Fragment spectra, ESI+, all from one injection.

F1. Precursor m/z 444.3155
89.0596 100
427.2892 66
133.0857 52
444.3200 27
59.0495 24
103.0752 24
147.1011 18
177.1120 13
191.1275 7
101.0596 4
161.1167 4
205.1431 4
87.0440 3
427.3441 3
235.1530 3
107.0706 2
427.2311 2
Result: C20H46NO9+; most likely C20H42O9 as [M+NH4]+. No structure assigned. Class: Organooxygen compounds. Eluted at 249 s.
Fragment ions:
  444.3200: C20H46NO9+ precursor
  427.2892: C20H43O9+
  191.1275: C9H19O4+
  177.1120: C8H17O4+
  147.1011: C7H15O3+
  133.0857: C6H13O3+
  103.0752: C5H11O2+
  89.0596: C4H9O2+
  59.0495: C3H7O+

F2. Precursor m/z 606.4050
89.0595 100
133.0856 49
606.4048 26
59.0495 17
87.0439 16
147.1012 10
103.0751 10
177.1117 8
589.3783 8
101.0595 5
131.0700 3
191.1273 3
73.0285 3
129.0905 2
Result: C27H60NO13+; most likely C27H56O13 as [M+NH4]+. No structure assigned. Eluted at 252 s.
Fragment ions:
  606.4048: C27H60NO13+ precursor
  589.3783: C27H57O13+
  177.1117: C8H17O4+
  147.1012: C7H15O3+
  133.0856: C6H13O3+
  103.0751: C5H11O2+
  101.0595: C5H9O2+
  89.0595: C4H9O2+
  87.0439: C4H7O2+
  59.0495: C3H7O+

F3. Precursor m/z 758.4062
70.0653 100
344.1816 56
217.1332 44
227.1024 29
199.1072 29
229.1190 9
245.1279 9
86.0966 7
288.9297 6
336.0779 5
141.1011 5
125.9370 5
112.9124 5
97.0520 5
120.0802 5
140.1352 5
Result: Ion formula C37H56N7O10+; adduct and structure open. Eluted at 253 s.
Fragment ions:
  336.0779: C9H14N5O9+
  245.1279: C14H17N2O2+
  229.1190: C11H13N6+
  227.1024: C10H15N2O4+
  217.1332: C13H17N2O+
  199.1072: C9H15N2O3+
  141.1011: C7H13N2O+
  120.0802: C8H10N+
  86.0966: C5H12N+
  70.0653: C4H8N+

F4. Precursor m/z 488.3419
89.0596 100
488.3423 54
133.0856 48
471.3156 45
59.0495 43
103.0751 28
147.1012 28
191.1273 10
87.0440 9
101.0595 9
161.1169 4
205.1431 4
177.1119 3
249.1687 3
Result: C22H50NO10+; most likely C22H46O10 as [M+NH4]+. No structure assigned. Eluted at 253 s.
Fragment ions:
  488.3423: C22H50NO10+ precursor
  471.3156: C22H47O10+
  205.1431: C10H21O4+
  191.1273: C9H19O4+
  161.1169: C8H17O3+
  147.1012: C7H15O3+
  133.0856: C6H13O3+
  103.0751: C5H11O2+
  101.0595: C5H9O2+
  89.0596: C4H9O2+
  87.0440: C4H7O2+
  59.0495: C3H7O+
Chance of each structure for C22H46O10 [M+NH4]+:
  CCCOCCOCCOCCOCCOCCOCCOCCOCCOCCOC 28%
  COCCOCCOCCOCCOCCOCCOCCOCCOCCOC(C)C 11%
  not listed 61%

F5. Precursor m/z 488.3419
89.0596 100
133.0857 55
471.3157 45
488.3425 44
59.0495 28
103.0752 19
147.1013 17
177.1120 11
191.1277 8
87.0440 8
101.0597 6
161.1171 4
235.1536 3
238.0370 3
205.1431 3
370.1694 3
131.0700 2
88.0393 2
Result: C22H50NO10+; most likely C22H46O10 as [M+NH4]+. No structure assigned. Class: Organooxygen compounds. Eluted at 257 s.
Fragment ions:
  488.3425: C22H50NO10+ precursor
  471.3157: C22H47O10+
  191.1277: C9H19O4+
  177.1120: C8H17O4+
  147.1013: C7H15O3+
  133.0857: C6H13O3+
  103.0752: C5H11O2+
  101.0597: C5H9O2+
  89.0596: C4H9O2+
  87.0440: C4H7O2+
  59.0495: C3H7O+
Chance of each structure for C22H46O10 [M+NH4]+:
  CCCOCCOCCOCCOCCOCCOCCOCCOCCOCCOC 28%
  COCCOCCOCCOCCOCCOCCOCCOCCOCCOC(C)C 11%
  not listed 61%

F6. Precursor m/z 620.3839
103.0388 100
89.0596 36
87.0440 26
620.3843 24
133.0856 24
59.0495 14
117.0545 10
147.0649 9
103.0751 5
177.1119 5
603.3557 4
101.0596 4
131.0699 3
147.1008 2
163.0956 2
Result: C27H58NO14+; most likely C27H54O14 as [M+NH4]+. No structure assigned. Class: Carboxylic acids and derivatives. Eluted at 260 s.
Fragment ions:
  620.3843: C27H58NO14+ precursor
  603.3557: C27H55O14+
  177.1119: C8H17O4+
  147.0649: C6H11O4+
  133.0856: C6H13O3+
  117.0545: C5H9O3+
  103.0751: C5H11O2+
  103.0388: C4H7O3+
  89.0596: C4H9O2+
  87.0440: C4H7O2+
  59.0495: C3H7O+

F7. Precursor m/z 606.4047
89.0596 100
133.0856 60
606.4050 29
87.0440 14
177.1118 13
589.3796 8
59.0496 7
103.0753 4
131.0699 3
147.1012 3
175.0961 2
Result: C27H60NO13+; most likely C27H56O13 as [M+NH4]+. No structure assigned. Eluted at 261 s.
Fragment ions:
  606.4050: C27H60NO13+ precursor
  589.3796: C27H57O13+
  177.1118: C8H17O4+
  133.0856: C6H13O3+
  89.0596: C4H9O2+
  87.0440: C4H7O2+
  59.0496: C3H7O+

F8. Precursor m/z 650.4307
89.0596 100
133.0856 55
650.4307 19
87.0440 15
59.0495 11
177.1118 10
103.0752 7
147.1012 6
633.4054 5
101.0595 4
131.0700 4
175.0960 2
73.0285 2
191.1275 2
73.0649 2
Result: C29H64NO14+; most likely C29H60O14 as [M+NH4]+. No structure assigned. Eluted at 263 s.
Fragment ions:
  650.4307: C29H64NO14+ precursor
  633.4054: C29H61O14+
  177.1118: C8H17O4+
  147.1012: C7H15O3+
  133.0856: C6H13O3+
  103.0752: C5H11O2+
  89.0596: C4H9O2+
  87.0440: C4H7O2+
  59.0495: C3H7O+

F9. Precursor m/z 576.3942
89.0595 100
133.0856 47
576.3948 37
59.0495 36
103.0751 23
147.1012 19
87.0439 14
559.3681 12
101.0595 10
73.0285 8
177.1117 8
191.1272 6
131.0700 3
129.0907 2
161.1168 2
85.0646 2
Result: C26H58NO12+; most likely C26H54O12 as [M+NH4]+. No structure assigned. Eluted at 266 s.
Fragment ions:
  576.3948: C26H58NO12+ precursor
  559.3681: C26H55O12+
  191.1272: C9H19O4+
  177.1117: C8H17O4+
  147.1012: C7H15O3+
  133.0856: C6H13O3+
  103.0751: C5H11O2+
  101.0595: C5H9O2+
  89.0595: C4H9O2+
  87.0439: C4H7O2+
  73.0285: C3H5O2+
  59.0495: C3H7O+
Chance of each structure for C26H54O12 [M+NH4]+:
  COCCOCCOCCOCCOCCOCCOCCOCCOCCOCCOCCOC(C)C 21%
  CCCOCCOCCOCCOCCOCCOCCOCCOCCOCCOCCOCCOC 9%
  CCCOCCOCCOCCOCC(COCCOCCOCCOC)OCCOCCOCCOC 4%
  not listed 66%

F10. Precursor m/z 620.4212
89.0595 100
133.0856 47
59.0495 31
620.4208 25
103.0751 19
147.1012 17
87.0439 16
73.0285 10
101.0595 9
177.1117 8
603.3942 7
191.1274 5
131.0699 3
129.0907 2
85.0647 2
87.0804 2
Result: C28H62NO13+; most likely C28H58O13 as [M+NH4]+. No structure assigned. Eluted at 272 s.
Fragment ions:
  620.4208: C28H62NO13+ precursor
  603.3942: C28H59O13+
  191.1274: C9H19O4+
  177.1117: C8H17O4+
  147.1012: C7H15O3+
  133.0856: C6H13O3+
  103.0751: C5H11O2+
  101.0595: C5H9O2+
  89.0595: C4H9O2+
  87.0439: C4H7O2+
  73.0285: C3H5O2+
  59.0495: C3H7O+

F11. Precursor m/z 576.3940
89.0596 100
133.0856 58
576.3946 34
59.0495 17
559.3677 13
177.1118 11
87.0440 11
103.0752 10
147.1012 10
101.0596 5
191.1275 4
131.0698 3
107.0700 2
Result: C26H58NO12+; most likely C26H54O12 as [M+NH4]+. No structure assigned. Eluted at 273 s.
Fragment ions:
  576.3946: C26H58NO12+ precursor
  559.3677: C26H55O12+
  177.1118: C8H17O4+
  147.1012: C7H15O3+
  133.0856: C6H13O3+
  103.0752: C5H11O2+
  101.0596: C5H9O2+
  89.0596: C4H9O2+
  87.0440: C4H7O2+
  59.0495: C3H7O+
Chance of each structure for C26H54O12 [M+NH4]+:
  COCCOCCOCCOCCOCCOCCOCCOCCOCCOCCOCCOC(C)C 21%
  CCCOCCOCCOCCOCCOCCOCCOCCOCCOCCOCCOCCOC 9%
  CCCOCCOCCOCCOCC(COCCOCCOCCOC)OCCOCCOCCOC 4%
  not listed 66%

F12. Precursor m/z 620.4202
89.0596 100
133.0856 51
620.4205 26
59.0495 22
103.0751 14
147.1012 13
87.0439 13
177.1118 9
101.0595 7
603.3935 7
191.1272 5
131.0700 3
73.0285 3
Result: C28H62NO13+; most likely C28H58O13 as [M+NH4]+. No structure assigned. Eluted at 276 s.
Fragment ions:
  620.4205: C28H62NO13+ precursor
  603.3935: C28H59O13+
  191.1272: C9H19O4+
  177.1118: C8H17O4+
  147.1012: C7H15O3+
  133.0856: C6H13O3+
  103.0751: C5H11O2+
  101.0595: C5H9O2+
  89.0596: C4H9O2+
  87.0439: C4H7O2+
  59.0495: C3H7O+

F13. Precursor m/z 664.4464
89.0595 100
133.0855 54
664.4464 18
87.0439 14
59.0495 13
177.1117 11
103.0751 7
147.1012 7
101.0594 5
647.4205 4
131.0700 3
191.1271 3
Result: C30H66NO14+; most likely C30H62O14 as [M+NH4]+. No structure assigned. Class: Organooxygen compounds. Eluted at 285 s.
Fragment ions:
  664.4464: C30H66NO14+ precursor
  647.4205: C30H63O14+
  177.1117: C8H17O4+
  147.1012: C7H15O3+
  133.0855: C6H13O3+
  103.0751: C5H11O2+
  101.0594: C5H9O2+
  89.0595: C4H9O2+
  87.0439: C4H7O2+
  59.0495: C3H7O+

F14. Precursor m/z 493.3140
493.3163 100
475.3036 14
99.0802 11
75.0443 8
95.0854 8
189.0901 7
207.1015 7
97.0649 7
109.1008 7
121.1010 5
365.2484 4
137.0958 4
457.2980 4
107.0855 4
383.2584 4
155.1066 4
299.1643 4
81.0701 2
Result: Ion formula probably C28H45O7+. Eluted at 287 s.
Fragment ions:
  493.3163: C28H45O7+ precursor
  475.3036: C28H43O6+
  383.2584: C25H35O3+
  207.1015: C12H15O3+
  189.0901: C12H13O2+
  155.1066: C9H15O2+
  137.0958: C9H13O+
  121.1010: C9H13+
  109.1008: C8H13+
  107.0855: C8H11+
  99.0802: C6H11O+
  97.0649: C6H9O+
  95.0854: C7H11+
  81.0701: C6H9+
  75.0443: C3H7O2+

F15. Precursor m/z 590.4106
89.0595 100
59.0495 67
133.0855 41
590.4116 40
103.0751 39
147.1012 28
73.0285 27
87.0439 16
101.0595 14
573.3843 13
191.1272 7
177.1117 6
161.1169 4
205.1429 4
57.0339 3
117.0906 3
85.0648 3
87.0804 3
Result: C27H60NO12+; most likely C27H56O12 as [M+NH4]+. No structure assigned. Class: Organooxygen compounds. Eluted at 288 s.
Fragment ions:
  590.4116: C27H60NO12+ precursor
  573.3843: C27H57O12+
  205.1429: C10H21O4+
  191.1272: C9H19O4+
  177.1117: C8H17O4+
  161.1169: C8H17O3+
  147.1012: C7H15O3+
  133.0855: C6H13O3+
  103.0751: C5H11O2+
  101.0595: C5H9O2+
  89.0595: C4H9O2+
  87.0439: C4H7O2+
  73.0285: C3H5O2+
  59.0495: C3H7O+

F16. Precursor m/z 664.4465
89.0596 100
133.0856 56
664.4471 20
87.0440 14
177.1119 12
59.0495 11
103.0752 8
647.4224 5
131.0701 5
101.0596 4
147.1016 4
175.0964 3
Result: C30H66NO14+; most likely C30H62O14 as [M+NH4]+. No structure assigned. Class: Organooxygen compounds. Eluted at 289 s.
Fragment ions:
  664.4471: C30H66NO14+ precursor
  177.1119: C8H17O4+
  133.0856: C6H13O3+
  131.0701: C6H11O3+
  103.0752: C5H11O2+
  101.0596: C5H9O2+
  89.0596: C4H9O2+
  87.0440: C4H7O2+
  59.0495: C3H7O+

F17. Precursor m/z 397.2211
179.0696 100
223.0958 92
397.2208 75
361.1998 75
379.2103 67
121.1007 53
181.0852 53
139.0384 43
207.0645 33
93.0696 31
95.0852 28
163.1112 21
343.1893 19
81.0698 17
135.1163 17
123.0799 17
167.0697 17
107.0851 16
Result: Ion formula C21H33O7+; adduct and structure open. Eluted at 290 s.
Fragment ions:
  397.2208: C21H33O7+ precursor
  379.2103: C21H31O6+
  361.1998: C21H29O5+
  343.1893: C21H27O4+
  223.0958: C12H15O4+
  207.0645: C11H11O4+
  181.0852: C10H13O3+
  179.0696: C10H11O3+
  167.0697: C9H11O3+
  163.1112: C11H15O+
  139.0384: C7H7O3+
  135.1163: C10H15+
  123.0799: C8H11O+
  121.1007: C9H13+
  107.0851: C8H11+
  95.0852: C7H11+
  93.0696: C7H9+
  81.0698: C6H9+

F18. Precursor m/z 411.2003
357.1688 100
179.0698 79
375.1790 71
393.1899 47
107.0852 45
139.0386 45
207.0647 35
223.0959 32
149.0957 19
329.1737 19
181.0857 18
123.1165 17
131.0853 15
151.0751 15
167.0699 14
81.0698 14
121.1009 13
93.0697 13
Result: C21H31O8+; most likely C21H30O8 as [M+H]+. No structure assigned. Eluted at 293 s.
Fragment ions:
  393.1899: C21H29O7+
  375.1790: C21H27O6+
  357.1688: C21H25O5+
  329.1737: C20H25O4+
  223.0959: C12H15O4+
  207.0647: C11H11O4+
  181.0857: C10H13O3+
  179.0698: C10H11O3+
  167.0699: C9H11O3+
  151.0751: C9H11O2+
  149.0957: C10H13O+
  139.0386: C7H7O3+
  131.0853: C10H11+
  123.1165: C9H15+
  121.1009: C9H13+
  107.0852: C8H11+
  93.0697: C7H9+
  81.0698: C6H9+

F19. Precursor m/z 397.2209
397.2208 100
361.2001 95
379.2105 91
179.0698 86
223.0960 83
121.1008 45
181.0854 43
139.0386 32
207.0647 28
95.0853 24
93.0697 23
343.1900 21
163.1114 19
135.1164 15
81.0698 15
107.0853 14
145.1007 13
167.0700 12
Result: Ion formula C21H33O7+; adduct and structure open. Eluted at 294 s.
Fragment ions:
  397.2208: C21H33O7+ precursor
  379.2105: C21H31O6+
  361.2001: C21H29O5+
  343.1900: C21H27O4+
  223.0960: C12H15O4+
  207.0647: C11H11O4+
  181.0854: C10H13O3+
  179.0698: C10H11O3+
  167.0700: C9H11O3+
  163.1114: C11H15O+
  145.1007: C11H13+
  139.0386: C7H7O3+
  135.1164: C10H15+
  121.1008: C9H13+
  107.0853: C8H11+
  95.0853: C7H11+
  93.0697: C7H9+
  81.0698: C6H9+

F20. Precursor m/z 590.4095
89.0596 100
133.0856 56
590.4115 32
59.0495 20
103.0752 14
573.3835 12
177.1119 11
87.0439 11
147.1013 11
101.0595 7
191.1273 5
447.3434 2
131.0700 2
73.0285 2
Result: C27H60NO12+; most likely C27H56O12 as [M+NH4]+. No structure assigned. Eluted at 297 s.
Fragment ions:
  590.4115: C27H60NO12+ precursor
  573.3835: C27H57O12+
  191.1273: C9H19O4+
  177.1119: C8H17O4+
  147.1013: C7H15O3+
  133.0856: C6H13O3+
  103.0752: C5H11O2+
  101.0595: C5H9O2+
  89.0596: C4H9O2+
  87.0439: C4H7O2+
  59.0495: C3H7O+

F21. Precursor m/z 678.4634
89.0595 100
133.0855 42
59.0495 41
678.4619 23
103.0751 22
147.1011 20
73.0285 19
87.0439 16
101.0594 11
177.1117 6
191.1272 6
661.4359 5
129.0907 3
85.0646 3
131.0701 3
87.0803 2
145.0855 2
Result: C31H68NO14+; most likely C31H64O14 as [M+NH4]+. No structure assigned. Eluted at 299 s.
Fragment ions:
  678.4619: C31H68NO14+ precursor
  661.4359: C31H65O14+
  191.1272: C9H19O4+
  177.1117: C8H17O4+
  147.1011: C7H15O3+
  133.0855: C6H13O3+
  103.0751: C5H11O2+
  101.0594: C5H9O2+
  89.0595: C4H9O2+
  87.0439: C4H7O2+
  73.0285: C3H5O2+
  59.0495: C3H7O+

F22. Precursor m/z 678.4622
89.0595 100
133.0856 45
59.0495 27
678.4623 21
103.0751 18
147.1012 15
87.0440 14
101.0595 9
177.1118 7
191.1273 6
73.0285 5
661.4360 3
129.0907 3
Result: C31H68NO14+; most likely C31H64O14 as [M+NH4]+. No structure assigned. Eluted at 303 s.
Fragment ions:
  678.4623: C31H68NO14+ precursor
  191.1273: C9H19O4+
  177.1118: C8H17O4+
  147.1012: C7H15O3+
  133.0856: C6H13O3+
  103.0751: C5H11O2+
  101.0595: C5H9O2+
  89.0595: C4H9O2+
  87.0440: C4H7O2+
  73.0285: C3H5O2+
  59.0495: C3H7O+

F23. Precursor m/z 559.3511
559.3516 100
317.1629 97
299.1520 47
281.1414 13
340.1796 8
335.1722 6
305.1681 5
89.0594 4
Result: Not annotated. Eluted at 320 s.

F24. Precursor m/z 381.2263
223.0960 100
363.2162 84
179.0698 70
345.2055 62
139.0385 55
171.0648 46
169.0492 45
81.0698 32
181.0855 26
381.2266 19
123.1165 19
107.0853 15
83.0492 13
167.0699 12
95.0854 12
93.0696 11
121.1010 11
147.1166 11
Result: Ion formula C21H33O6+; adduct and structure open. Eluted at 420 s.
Fragment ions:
  381.2266: C21H33O6+ precursor
  363.2162: C21H31O5+
  345.2055: C21H29O4+
  223.0960: C12H15O4+
  181.0855: C10H13O3+
  179.0698: C10H11O3+
  171.0648: C8H11O4+
  169.0492: C8H9O4+
  167.0699: C9H11O3+
  147.1166: C11H15+
  139.0385: C7H7O3+
  123.1165: C9H15+
  121.1010: C9H13+
  107.0853: C8H11+
  95.0854: C7H11+
  93.0696: C7H9+
  83.0492: C5H7O+
  81.0698: C6H9+

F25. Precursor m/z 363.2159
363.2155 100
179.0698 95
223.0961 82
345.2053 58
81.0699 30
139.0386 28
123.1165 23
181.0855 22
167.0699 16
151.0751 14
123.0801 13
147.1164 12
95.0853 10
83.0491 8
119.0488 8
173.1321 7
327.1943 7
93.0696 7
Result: Ion formula C21H31O5+; adduct and structure open. Eluted at 426 s.
Fragment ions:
  363.2155: C21H31O5+ precursor
  345.2053: C21H29O4+
  327.1943: C21H27O3+
  223.0961: C12H15O4+
  181.0855: C10H13O3+
  179.0698: C10H11O3+
  173.1321: C13H17+
  167.0699: C9H11O3+
  151.0751: C9H11O2+
  147.1164: C11H15+
  139.0386: C7H7O3+
  123.1165: C9H15+
  123.0801: C8H11O+
  119.0488: C8H7O+
  95.0853: C7H11+
  93.0696: C7H9+
  83.0491: C5H7O+
  81.0699: C6H9+

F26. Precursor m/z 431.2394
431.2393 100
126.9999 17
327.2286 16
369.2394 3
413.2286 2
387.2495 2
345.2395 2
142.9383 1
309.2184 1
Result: C23H36NaO6+; most likely C23H36O6 as [M+Na]+. No structure assigned. Eluted at 437 s.
Fragment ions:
  431.2393: C23H36NaO6+ precursor
  413.2286: C23H34NaO5+
  387.2495: C22H36NaO4+
  369.2394: C22H34NaO3+
  345.2395: C20H34NaO3+
  327.2286: C20H32NaO2+
  309.2184: C20H30NaO+
  126.9999: C3H4NaO4+
Chance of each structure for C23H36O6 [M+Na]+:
  CC1CCC2(C)C(COC(=O)CC(=O)O)=CCCC2C1(C)CCC1COC(O)C1 10%
  CC(=CCOC(=O)CC(=O)O)CCC1C(C)=CCC2C(C)(C)C(O)C(O)CC12C (in silico) 3%
  not listed 87%

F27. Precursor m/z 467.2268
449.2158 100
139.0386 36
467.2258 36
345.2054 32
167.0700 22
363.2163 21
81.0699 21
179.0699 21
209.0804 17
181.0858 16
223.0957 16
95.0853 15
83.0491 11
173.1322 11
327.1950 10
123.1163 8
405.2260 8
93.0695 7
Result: Ion formula probably C24H35O9+. Eluted at 450 s.
Fragment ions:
  467.2258: C24H35O9+ precursor
  449.2158: C24H33O8+
  405.2260: C23H33O6+
  363.2163: C21H31O5+
  345.2054: C21H29O4+
  327.1950: C21H27O3+
  223.0957: C12H15O4+
  209.0804: C11H13O4+
  181.0858: C10H13O3+
  179.0699: C10H11O3+
  173.1322: C13H17+
  167.0700: C9H11O3+
  139.0386: C7H7O3+
  123.1163: C9H15+
  95.0853: C7H11+
  93.0695: C7H9+
  83.0491: C5H7O+
  81.0699: C6H9+

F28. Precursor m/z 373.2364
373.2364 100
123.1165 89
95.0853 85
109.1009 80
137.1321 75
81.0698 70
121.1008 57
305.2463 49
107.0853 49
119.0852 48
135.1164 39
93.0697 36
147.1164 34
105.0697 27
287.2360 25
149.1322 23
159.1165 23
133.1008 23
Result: Ion formula C23H33O4+; adduct and structure open. Eluted at 472 s.
Fragment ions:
  373.2364: C23H33O4+ precursor
  287.2360: C20H31O+
  159.1165: C12H15+
  149.1322: C11H17+
  147.1164: C11H15+
  137.1321: C10H17+
  135.1164: C10H15+
  133.1008: C10H13+
  123.1165: C9H15+
  121.1008: C9H13+
  119.0852: C9H11+
  109.1009: C8H13+
  107.0853: C8H11+
  105.0697: C8H9+
  95.0853: C7H11+
  93.0697: C7H9+
  81.0698: C6H9+

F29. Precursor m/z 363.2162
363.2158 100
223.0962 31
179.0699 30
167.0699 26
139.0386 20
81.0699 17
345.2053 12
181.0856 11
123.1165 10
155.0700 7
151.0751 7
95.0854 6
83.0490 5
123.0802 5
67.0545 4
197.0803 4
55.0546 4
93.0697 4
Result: Ion formula C21H31O5+; adduct and structure open. Eluted at 534 s.
Fragment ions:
  363.2158: C21H31O5+ precursor
  345.2053: C21H29O4+
  223.0962: C12H15O4+
  197.0803: C10H13O4+
  181.0856: C10H13O3+
  179.0699: C10H11O3+
  167.0699: C9H11O3+
  155.0700: C8H11O3+
  151.0751: C9H11O2+
  139.0386: C7H7O3+
  123.1165: C9H15+
  123.0802: C8H11O+
  95.0854: C7H11+
  93.0697: C7H9+
  83.0490: C5H7O+
  81.0699: C6H9+
  67.0545: C5H7+
  55.0546: C4H7+

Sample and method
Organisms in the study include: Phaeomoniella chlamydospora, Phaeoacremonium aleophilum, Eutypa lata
Mass spectrometer: Q Exactive
Study design: Non-targeted metabolomics of extracts from cultures of grapevine trunk disease fungi, aimed at detecting siderophores. Runs include culture extracts, blanks and pooled QC samples.
Material: fungal culture extract
Dataset: Fungal Siderophores
Repository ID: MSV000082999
